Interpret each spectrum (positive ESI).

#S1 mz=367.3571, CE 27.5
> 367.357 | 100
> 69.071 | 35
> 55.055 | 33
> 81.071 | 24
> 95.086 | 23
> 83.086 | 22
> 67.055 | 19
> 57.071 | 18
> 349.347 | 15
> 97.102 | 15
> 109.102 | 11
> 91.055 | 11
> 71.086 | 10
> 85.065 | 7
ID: Main product ions: 95.086 C7H11+, 81.071 C6H9+, 69.071 C5H9+, 55.055 C4H7+. Composition C24H47O2+; not identified further. Confidence 1.00.

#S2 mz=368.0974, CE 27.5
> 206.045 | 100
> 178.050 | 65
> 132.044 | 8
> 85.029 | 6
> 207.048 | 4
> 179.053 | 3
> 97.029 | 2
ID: Fragment formulas: 206.045 C10H8NO4+, 178.050 C9H8NO3+, 132.044 C8H6NO+, 85.029 C4H5O2+. Composition C16H18NO9+; not identified further. Confidence 1.00.

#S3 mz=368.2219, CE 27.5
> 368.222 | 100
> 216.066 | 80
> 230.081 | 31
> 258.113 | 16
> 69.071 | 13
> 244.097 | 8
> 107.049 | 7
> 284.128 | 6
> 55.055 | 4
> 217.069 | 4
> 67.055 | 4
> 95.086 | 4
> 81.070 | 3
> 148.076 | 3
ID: Fragments: 258.113 C15H16NO3+, 230.081 C13H12NO3+, 216.066 C12H10NO3+. Composition C23H30NO3+; not identified further. Confidence 1.00.

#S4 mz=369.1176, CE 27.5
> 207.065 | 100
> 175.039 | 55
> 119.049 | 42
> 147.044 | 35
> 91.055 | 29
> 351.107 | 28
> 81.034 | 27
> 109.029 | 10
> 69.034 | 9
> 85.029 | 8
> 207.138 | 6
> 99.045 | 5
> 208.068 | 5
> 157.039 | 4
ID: Composition C17H21O9+; not identified further. Confidence 1.00.

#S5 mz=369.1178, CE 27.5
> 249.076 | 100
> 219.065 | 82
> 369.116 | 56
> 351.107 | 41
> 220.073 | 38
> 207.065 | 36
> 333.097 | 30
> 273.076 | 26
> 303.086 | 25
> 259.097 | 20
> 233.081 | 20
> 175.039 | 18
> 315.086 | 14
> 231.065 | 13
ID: Fragment formulas: 249.076 C13H13O5+, 219.065 C12H11O4+. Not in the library, but it fragments like Isobiflorin (Cc1cc(=O)c2c(O)cc(O)c(C3OC(CO)C(O)C(O)C3O)c2o1) offset by +14.0157 = +CH2. Ion C17H21O9+, neutral C17H20O9. Reads as one more CH2 (methylated form or homolog). Treat the relationship as a lead only.

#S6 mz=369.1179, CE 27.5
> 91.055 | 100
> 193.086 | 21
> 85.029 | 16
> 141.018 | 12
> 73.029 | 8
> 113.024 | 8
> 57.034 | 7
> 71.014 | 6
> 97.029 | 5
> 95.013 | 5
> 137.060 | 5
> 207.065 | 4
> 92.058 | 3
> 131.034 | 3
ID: Fragments: 193.086 C11H13O3+, 91.055 C7H7+, 85.029 C4H5O2+. Composition C17H21O9+; not identified further. Confidence 0.98.

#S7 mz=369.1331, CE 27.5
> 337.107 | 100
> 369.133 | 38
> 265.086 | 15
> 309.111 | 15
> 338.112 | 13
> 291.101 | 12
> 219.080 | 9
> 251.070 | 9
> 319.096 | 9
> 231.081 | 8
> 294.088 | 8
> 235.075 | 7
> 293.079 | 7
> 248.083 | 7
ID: Composition C21H21O6+; not identified further. Confidence 1.00.

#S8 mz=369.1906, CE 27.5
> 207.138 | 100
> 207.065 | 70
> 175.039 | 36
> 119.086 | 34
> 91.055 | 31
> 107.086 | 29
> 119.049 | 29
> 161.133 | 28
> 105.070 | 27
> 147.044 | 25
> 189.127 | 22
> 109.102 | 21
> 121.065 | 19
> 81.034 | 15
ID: Peaks explained: 207.138 C13H19O2+, 207.065 C11H11O4+, 175.039 C10H7O3+, 119.086 C9H11+, 107.086 C8H11+, 91.055 C7H7+. Composition C19H29O7+; not identified further. Confidence 0.99.

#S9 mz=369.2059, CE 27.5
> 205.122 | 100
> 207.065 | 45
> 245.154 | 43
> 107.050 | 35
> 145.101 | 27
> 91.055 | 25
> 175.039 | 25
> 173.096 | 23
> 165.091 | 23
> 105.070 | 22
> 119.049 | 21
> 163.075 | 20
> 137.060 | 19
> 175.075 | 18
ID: Assigned ions: 245.154 C16H21O2+, 207.065 C11H11O4+, 205.122 C13H17O2+, 107.050 C7H7O+. Composition C23H29O4+; not identified further. Confidence 1.00.

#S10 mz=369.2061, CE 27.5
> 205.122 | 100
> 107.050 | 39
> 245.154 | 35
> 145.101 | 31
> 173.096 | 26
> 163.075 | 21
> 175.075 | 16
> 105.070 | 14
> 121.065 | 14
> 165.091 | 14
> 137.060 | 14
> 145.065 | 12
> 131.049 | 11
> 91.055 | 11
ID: Fragments: 245.154 C16H21O2+, 205.122 C13H17O2+, 145.101 C11H13+, 107.050 C7H7O+. C23H29O4+; most likely C23H28O4 as [M+H]+. No structure assigned. Confidence 0.83.

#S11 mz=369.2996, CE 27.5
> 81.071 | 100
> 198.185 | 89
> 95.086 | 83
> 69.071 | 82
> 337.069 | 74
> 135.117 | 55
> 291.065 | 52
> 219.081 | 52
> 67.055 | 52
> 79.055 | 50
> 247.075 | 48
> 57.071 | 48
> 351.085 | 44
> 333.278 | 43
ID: Fragment formulas: 135.117 C10H15+, 95.086 C7H11+, 81.071 C6H9+, 69.071 C5H9+. Composition C22H41O4+; not identified further. Confidence 0.95.

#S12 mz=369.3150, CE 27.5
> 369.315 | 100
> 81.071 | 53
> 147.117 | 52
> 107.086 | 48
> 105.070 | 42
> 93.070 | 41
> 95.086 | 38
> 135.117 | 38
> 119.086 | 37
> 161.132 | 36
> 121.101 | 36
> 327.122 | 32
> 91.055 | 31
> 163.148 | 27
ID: Peaks explained: 147.117 C11H15+, 81.071 C6H9+. Composition C26H41O+; not identified further. Confidence 0.99.

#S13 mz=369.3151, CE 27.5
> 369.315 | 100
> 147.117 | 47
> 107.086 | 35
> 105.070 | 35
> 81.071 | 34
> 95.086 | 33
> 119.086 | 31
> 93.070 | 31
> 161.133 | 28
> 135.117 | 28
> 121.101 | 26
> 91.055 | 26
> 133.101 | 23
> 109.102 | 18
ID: Fragment formulas: 147.117 C11H15+, 107.086 C8H11+, 105.070 C8H9+. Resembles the [M+H-2H2O]+ spectrum of Protopanaxadiol (CC(C)=CCCC(C)(O)C1CCC2(C)C1C(O)CC1C3(C)CCC(O)C(C)(C)C3CCC12C, m/z 425.3778); the precursor differs by -C4H8. That gives C26H41O+. The link is tentative.

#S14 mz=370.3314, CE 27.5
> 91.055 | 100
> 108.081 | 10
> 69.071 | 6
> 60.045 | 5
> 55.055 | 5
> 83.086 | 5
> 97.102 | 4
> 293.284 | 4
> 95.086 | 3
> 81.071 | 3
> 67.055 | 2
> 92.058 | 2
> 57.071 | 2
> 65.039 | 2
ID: Main product ions: 108.081 C7H10N+, 91.055 C7H7+, 69.071 C5H9+. Composition C22H44NO3+; not identified further. Confidence 0.95.

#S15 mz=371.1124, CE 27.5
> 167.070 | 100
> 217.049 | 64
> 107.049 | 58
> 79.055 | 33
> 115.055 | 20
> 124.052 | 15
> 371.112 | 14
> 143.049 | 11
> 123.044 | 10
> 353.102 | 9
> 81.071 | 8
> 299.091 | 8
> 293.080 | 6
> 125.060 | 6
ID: Main product ions: 217.049 C12H9O4+, 167.070 C9H11O3+, 107.049 C7H7O+, 79.055 C6H7+. Composition C20H19O7+; not identified further. Confidence 0.98.
Possible structures (probability): COc1cc(C2c3cc(O)c(O)cc3C(O)C3COC(=O)C23)cc(OC)c1O as [M+H-H2O]+ (13%); COc1cc2c(cc1OC)C1C(=O)C3(O)C=Cc4occc4C3OC1CO2 as [M+H]+ (3%); not listed (84%)

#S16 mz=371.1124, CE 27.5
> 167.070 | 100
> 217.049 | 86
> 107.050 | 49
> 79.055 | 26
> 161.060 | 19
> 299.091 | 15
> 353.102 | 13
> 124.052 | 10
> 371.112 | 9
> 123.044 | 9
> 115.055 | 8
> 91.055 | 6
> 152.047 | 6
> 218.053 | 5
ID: Fragment formulas: 217.049 C12H9O4+, 167.070 C9H11O3+, 107.050 C7H7O+, 79.055 C6H7+. Composition C20H19O7+; not identified further. Confidence 0.98.
Possible structures (probability): COc1cc(C2c3cc(O)c(O)cc3C(O)C3COC(=O)C23)cc(OC)c1O as [M+H-H2O]+ (13%); COc1cc2c(cc1OC)C1C(=O)C3(O)C=Cc4occc4C3OC1CO2 as [M+H]+ (3%); not listed (84%)

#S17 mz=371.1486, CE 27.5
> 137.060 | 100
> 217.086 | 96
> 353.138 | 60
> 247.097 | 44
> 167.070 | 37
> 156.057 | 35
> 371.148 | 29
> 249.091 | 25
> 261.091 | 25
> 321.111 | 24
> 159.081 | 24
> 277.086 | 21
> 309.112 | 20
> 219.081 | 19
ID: Fragments: 217.086 C13H13O3+, 137.060 C8H9O2+. Composition C21H23O6+; not identified further. Confidence 0.99.

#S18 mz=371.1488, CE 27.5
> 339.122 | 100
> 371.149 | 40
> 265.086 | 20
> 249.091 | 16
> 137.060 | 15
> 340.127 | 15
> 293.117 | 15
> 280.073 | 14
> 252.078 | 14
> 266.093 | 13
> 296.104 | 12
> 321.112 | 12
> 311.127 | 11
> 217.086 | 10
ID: Peaks explained: 339.122 C20H19O5+, 265.086 C17H13O3+. Composition C21H23O6+; not identified further. Confidence 0.94.

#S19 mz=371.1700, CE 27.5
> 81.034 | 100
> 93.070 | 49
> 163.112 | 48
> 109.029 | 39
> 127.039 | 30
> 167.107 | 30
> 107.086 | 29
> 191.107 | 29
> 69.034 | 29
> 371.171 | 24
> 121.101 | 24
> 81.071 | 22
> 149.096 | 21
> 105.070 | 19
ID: Peaks explained: 163.112 C11H15O+, 93.070 C7H9+, 81.034 C5H5O+. Composition C18H27O8+; not identified further. Confidence 0.99.

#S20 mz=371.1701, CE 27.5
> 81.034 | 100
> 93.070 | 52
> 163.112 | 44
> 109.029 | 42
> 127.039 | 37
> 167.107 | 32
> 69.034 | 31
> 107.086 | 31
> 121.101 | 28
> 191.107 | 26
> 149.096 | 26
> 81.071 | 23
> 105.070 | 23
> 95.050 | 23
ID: Composition C18H27O8+; not identified further. Confidence 0.99.

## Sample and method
Source given for the study: Callistemon rigidus
Acquired on: Q Exactive
Study: Reference metabolome of Callistemon rigidus, several tissues, redundant spectra removed
